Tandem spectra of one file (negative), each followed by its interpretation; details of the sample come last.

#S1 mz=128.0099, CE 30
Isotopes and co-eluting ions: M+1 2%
(41.9985,340) "CNO- loss of C2H2N2O2", (44.9982,9), (83.9522,8), (84.9385,210), (85.0042,126) "C2HN2O2- loss of HNCO", (85.0294,18), (128.0098,999) "C3H2N3O3- (precursor)"
Annotation: The ion is C3H2N3O3-. Observed at 353 s.

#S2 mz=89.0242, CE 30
(41.0032,16) "C2HO- loss of CH4O2", (43.0189,143) "C2H3O- loss of CH2O2", (59.0138,67) "C2H3O2- loss of CH2O", (71.0138,22) "C3H3O2- loss of H2O", (89.0242,999) "C3H5O3- (precursor)"
Annotation: The ion is C3H5O3-. Possibly formed in the source. Observed at 353 s.

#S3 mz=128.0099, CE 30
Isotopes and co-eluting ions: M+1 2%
(41.9985,337) "CNO- loss of C2H2N2O2", (84.9385,223), (85.0042,121) "C2HN2O2- loss of HNCO", (85.0293,25), (99.9256,9), (128.0098,999) "C3H2N3O3- (precursor)"
Annotation: The ion is C3H2N3O3-. Observed at 357 s.

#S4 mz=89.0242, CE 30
(40.9708,9), (41.0032,23) "C2HO- loss of CH4O2", (43.0189,153) "C2H3O- loss of CH2O2", (59.0138,62) "C2H3O2- loss of CH2O", (71.0138,22) "C3H3O2- loss of H2O", (89.0242,999) "C3H5O3- (precursor)"
Annotation: The ion is C3H5O3-. Possibly formed in the source. Observed at 358 s.

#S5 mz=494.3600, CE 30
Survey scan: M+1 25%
(54.9301,38), (114.0558,190) "C5H8NO2-", (140.0117,50) "C2H7NO4P-", (152.9957,36) "C3H6O5P-", (224.0688,53) "C7H15NO5P-", (226.2169,105) "C14H28NO-", (240.1723,22) "C10H27NO3P-", (269.2478,531) "C17H33O2-", (270.2533,22), (433.3088,57) "C23H46O5P- loss of C2H7NO", (450.3723,46), (456.1338,28), (458.1282,59), (494.3613,999) "C25H53NO6P- (precursor)"
Annotation: Best ion formula, uncertain: C25H53NO6P-. Observed at 360 s.

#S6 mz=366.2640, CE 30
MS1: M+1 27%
(60.9931,38), (69.0626,20), (74.0246,355) "C2H4NO2-", (104.0350,184) "C3H6NO3-", (261.2226,51) "C18H29O-", (292.2635,191) "C19H34NO- loss of C2H2O3", (304.2637,335) "C20H34NO- loss of CH2O3", (318.2431,353) "C20H32NO2- loss of CH4O2", (336.2536,999) "C20H34NO3- loss of CH2O", (366.2642,425) "C21H36NO4- (precursor)"
Annotation: The ion is C21H36NO4-. Likely class: Carboxylic acids and derivatives. Observed at 361 s.

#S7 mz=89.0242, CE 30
(41.0031,11) "C2HO- loss of CH4O2", (43.0189,157) "C2H3O- loss of CH2O2", (59.0138,60) "C2H3O2- loss of CH2O", (71.0138,30) "C3H3O2- loss of H2O", (73.1000,9), (78.8711,10), (87.1022,9), (89.0242,999) "C3H5O3- (precursor)"
Annotation: The ion is C3H5O3-. Observed at 362 s.

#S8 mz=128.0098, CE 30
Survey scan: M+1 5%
(41.9985,363) "CNO- loss of C2H2N2O2", (84.9385,207), (85.0042,128) "C2HN2O2- loss of HNCO", (85.0293,25), (128.0098,999) "C3H2N3O3- (precursor)"
Annotation: The ion is C3H2N3O3-. Observed at 366 s.

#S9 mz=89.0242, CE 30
(41.0031,25) "C2HO- loss of CH4O2", (42.9368,11), (43.0188,162) "C2H3O- loss of CH2O2", (50.9880,11), (59.0137,65) "C2H3O2- loss of CH2O", (71.0137,25) "C3H3O2- loss of H2O", (87.0090,17), (89.0242,999) "C3H5O3- (precursor)"
Annotation: The ion is C3H5O3-. Observed at 366 s.

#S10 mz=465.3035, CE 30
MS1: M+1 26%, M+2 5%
(74.0246,35), (96.9599,999) "HO4S-", (100.9331,41), (116.9282,132), (152.9958,36), (163.0390,42) "C9H7O3-", (180.0662,713), (196.0379,55), (269.2480,633) "C17H33O2-", (360.2543,39), (408.2263,35), (421.0928,36), (422.3047,201), (465.3030,788) "C27H45O4S- (precursor)"
Annotation: cholesterol sulfate, CC(C)CCCC(C)C1CCC2C3CC=C4CC(OS(=O)(=O)O)CCC4(C)C3CCC12C or a close isomer (C27H46O4S, [M-H]-). Observed at 367 s.
Possible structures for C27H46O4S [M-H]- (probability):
- 44% cholesterol sulfate, CC(C)CCCC(C)C1CCC2C3CC=C4CC(OS(=O)(=O)O)CCC4(C)C3CCC12C
- 3% CCC(C)CCC(C)C1CCC2C3CC=C4CC(OS(=O)(=O)O)CCC4(C)C3CCC12C (in silico)
- 53% other

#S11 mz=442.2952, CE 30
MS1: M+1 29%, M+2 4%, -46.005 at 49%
(100.9334,59), (107.0500,64) "C7H7O-", (153.9597,20), (163.0396,55) "C9H7O3-", (180.0661,999) "C9H10NO3-", (278.2474,32), (290.2481,49) "C19H32NO-", (292.2656,23), (336.2528,28), (359.1522,131), (368.1881,22), (398.3052,331) "C26H40NO2- loss of CO2", (427.2149,87), (442.2954,971) "C27H40NO4- (precursor)"
Annotation: The ion is C27H40NO4-. Likely class: Carboxylic acids and derivatives. Observed at 368 s.

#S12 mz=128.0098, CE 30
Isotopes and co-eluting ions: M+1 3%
(41.9985,369) "CNO- loss of C2H2N2O2", (84.9385,181), (85.0042,130) "C2HN2O2- loss of HNCO", (85.0294,13), (128.0098,999) "C3H2N3O3- (precursor)"
Annotation: The ion is C3H2N3O3-. Observed at 370 s.

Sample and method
Organism: Mus musculus
Mass spectrometer: Thermo Orbitrap Exploris 120
Dose: 12 mg/kg
Time: 8 weeks
Treatment: sodium fluoride (gavage)
Material: ileal contents
Strain: C57BL/6J
Extract: 80% methanol-water
Data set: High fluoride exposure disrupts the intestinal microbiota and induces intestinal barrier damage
